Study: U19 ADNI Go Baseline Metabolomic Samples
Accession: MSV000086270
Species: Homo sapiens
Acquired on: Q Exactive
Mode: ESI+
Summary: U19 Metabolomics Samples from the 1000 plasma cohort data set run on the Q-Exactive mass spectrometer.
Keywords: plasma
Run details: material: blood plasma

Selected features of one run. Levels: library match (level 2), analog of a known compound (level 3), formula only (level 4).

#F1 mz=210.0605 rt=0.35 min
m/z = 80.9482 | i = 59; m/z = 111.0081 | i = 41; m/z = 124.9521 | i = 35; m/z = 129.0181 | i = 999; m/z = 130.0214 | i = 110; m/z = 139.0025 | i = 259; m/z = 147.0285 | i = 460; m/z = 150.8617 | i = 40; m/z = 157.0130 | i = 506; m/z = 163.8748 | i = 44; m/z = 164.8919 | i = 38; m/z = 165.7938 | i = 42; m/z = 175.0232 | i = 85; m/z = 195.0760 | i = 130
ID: C6H8O7, seen as [M+NH4]+. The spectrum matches Citric acid, O=C(O)CC(O)(CC(=O)O)C(=O)O (MSI level 2). Belongs to Carboxylic acids and derivatives.
Fragment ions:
  111.0081 C5H3O3+ (loss of CH9NO4)
  129.0181 C5H5O4+ (loss of CH7NO3)
  147.0285 C5H7O5+ (loss of CH5NO2)
  157.0130 C6H5O5+ (loss of 2 H2O + NH3)
  175.0232 C6H7O6+ (loss of H2O + NH3)

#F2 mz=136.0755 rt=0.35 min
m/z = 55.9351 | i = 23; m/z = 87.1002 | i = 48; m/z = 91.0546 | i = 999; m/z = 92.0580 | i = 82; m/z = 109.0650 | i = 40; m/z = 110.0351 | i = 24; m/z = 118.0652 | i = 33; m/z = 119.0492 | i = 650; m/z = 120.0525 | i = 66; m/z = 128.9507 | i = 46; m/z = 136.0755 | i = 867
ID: The ion is C8H10NO+.
Fragment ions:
  91.0546 C7H7+ (loss of CH3NO)
  109.0650 C7H9O+ (loss of HCN)
  119.0492 C8H7O+ (loss of NH3)
  136.0755 C8H10NO+ (precursor)

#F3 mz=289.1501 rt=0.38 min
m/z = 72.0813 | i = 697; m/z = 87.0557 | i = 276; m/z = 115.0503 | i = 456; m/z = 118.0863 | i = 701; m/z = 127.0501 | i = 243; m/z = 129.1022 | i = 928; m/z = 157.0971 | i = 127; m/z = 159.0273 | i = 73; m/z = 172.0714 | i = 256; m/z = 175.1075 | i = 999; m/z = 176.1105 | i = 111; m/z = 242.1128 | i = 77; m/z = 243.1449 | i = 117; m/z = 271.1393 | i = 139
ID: C11H21N4O5+; most likely C11H20N4O5 as [M+H]+. No structure assigned. Class: Polypeptides.
Chance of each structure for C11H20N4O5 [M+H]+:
  CC(C)C(NC(=O)CNC(=O)CNC(=O)CN)C(=O)O (in silico): 22%
  not listed: 78%
Fragment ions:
  72.0813 C4H10N+
  87.0557 C3H7N2O+
  115.0503 C4H7N2O2+
  118.0863 C5H12NO2+
  127.0501 C5H7N2O2+
  129.1022 C6H13N2O+
  157.0971 C7H13N2O2+
  172.0714 C6H10N3O3+
  175.1075 C7H15N2O3+
  242.1128 C10H16N3O4+ (loss of CH5NO)
  243.1449 C10H19N4O3+ (loss of CH2O2)
  271.1393 C11H19N4O4+ (loss of H2O)

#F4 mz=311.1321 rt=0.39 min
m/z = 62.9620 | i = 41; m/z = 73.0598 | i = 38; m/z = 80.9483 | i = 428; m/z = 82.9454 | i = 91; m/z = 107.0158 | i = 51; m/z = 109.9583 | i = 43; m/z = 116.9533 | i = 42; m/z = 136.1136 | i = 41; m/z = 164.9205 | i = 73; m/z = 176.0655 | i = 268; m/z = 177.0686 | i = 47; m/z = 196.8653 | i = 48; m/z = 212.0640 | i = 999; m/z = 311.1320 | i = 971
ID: C11H20N4NaO5+; most likely C11H20N4O5 as [M+Na]+. No structure assigned. Class: Polypeptides. Another ion of the same compound would help confirm this.
Fragment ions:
  212.0640 C6H11N3NaO4+ (loss of C5H9NO)
  311.1320 C11H20N4NaO5+ (precursor)

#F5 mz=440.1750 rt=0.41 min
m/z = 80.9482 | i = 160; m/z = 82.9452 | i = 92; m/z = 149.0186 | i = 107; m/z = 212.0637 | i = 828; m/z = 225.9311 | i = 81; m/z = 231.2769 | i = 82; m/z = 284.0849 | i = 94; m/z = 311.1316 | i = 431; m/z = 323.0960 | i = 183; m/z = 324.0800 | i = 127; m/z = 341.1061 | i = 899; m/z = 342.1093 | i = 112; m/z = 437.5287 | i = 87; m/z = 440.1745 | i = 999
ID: C16H27N5NaO8+; most likely C16H27N5O8 as [M+Na]+. No structure assigned.
Chance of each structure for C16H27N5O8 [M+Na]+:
  CC(C)C(NC(=O)CNC(=O)C(CC(N)=O)NC(=O)CCC(N)C(=O)O)C(=O)O (in silico): 11%
  not listed: 89%
Fragment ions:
  149.0186 C3H5N2O5+
  212.0637 C6H11N3NaO4+
  284.0849 C9H15N3NaO6+
  323.0960 C11H16N4NaO6+
  324.0800 C11H15N3NaO7+
  341.1061 C11H18N4NaO7+ (loss of C5H9NO)
  440.1745 C16H27N5NaO8+ (precursor)

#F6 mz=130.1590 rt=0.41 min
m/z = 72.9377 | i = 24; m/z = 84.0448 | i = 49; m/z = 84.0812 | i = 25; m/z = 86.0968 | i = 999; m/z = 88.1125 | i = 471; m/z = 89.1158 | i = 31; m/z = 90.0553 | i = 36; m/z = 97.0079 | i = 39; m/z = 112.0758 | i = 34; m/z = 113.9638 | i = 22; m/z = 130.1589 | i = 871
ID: The ion is C8H20N+. Class: Organonitrogen compounds.
Fragment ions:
  86.0968 C5H12N+ (loss of C3H8)
  88.1125 C5H14N+ (loss of C3H6)
  130.1589 C8H20N+ (precursor)

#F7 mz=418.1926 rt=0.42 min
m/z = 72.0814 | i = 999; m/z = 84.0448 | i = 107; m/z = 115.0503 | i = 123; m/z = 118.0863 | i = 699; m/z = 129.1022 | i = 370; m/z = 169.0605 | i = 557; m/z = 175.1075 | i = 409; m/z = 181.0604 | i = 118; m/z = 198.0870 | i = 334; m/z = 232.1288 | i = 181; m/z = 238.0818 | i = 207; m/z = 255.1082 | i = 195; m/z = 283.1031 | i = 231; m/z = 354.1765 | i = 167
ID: C16H28N5O8+; most likely C16H27N5O8 as [M+H]+. No structure assigned. Class: Polypeptides.
Chance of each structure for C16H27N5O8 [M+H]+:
  CC(C)C(NC(=O)CNC(=O)CNC(=O)CNC(=O)C(N)CCC(=O)O)C(=O)O (in silico): 21%
  not listed: 79%
Fragment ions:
  72.0814 C4H10N+
  84.0448 C4H6NO+
  115.0503 C4H7N2O2+
  118.0863 C5H12NO2+
  129.1022 C6H13N2O+
  169.0605 C7H9N2O3+
  175.1075 C7H15N2O3+
  181.0604 C8H9N2O3+
  198.0870 C8H12N3O3+
  232.1288 C9H18N3O4+
  238.0818 C10H12N3O4+
  283.1031 C11H15N4O5+
  354.1765 C15H24N5O5+ (loss of CH2O2 + H2O)

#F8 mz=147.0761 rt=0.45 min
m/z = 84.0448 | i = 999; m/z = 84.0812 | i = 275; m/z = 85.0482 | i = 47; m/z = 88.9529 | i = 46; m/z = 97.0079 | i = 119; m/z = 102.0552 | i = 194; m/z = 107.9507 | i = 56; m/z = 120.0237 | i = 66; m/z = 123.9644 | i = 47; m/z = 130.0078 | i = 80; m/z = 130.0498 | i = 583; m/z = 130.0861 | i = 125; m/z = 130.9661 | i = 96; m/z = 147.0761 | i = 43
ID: C5H10N2O3, seen as [M+H]+; assigned to Glutamine, NC(=O)CCC(N)C(=O)O. Class: Carboxylic acids and derivatives.
Chance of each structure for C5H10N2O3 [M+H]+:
  Glutamine, NC(=O)CCC(N)C(=O)O: 95%
  not listed: 5%
Fragment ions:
  84.0448 C4H6NO+ (loss of CH5NO2)
  102.0552 C4H8NO2+ (loss of CH3NO)
  130.0498 C5H8NO3+ (loss of NH3)
  147.0761 C5H11N2O3+ (precursor)
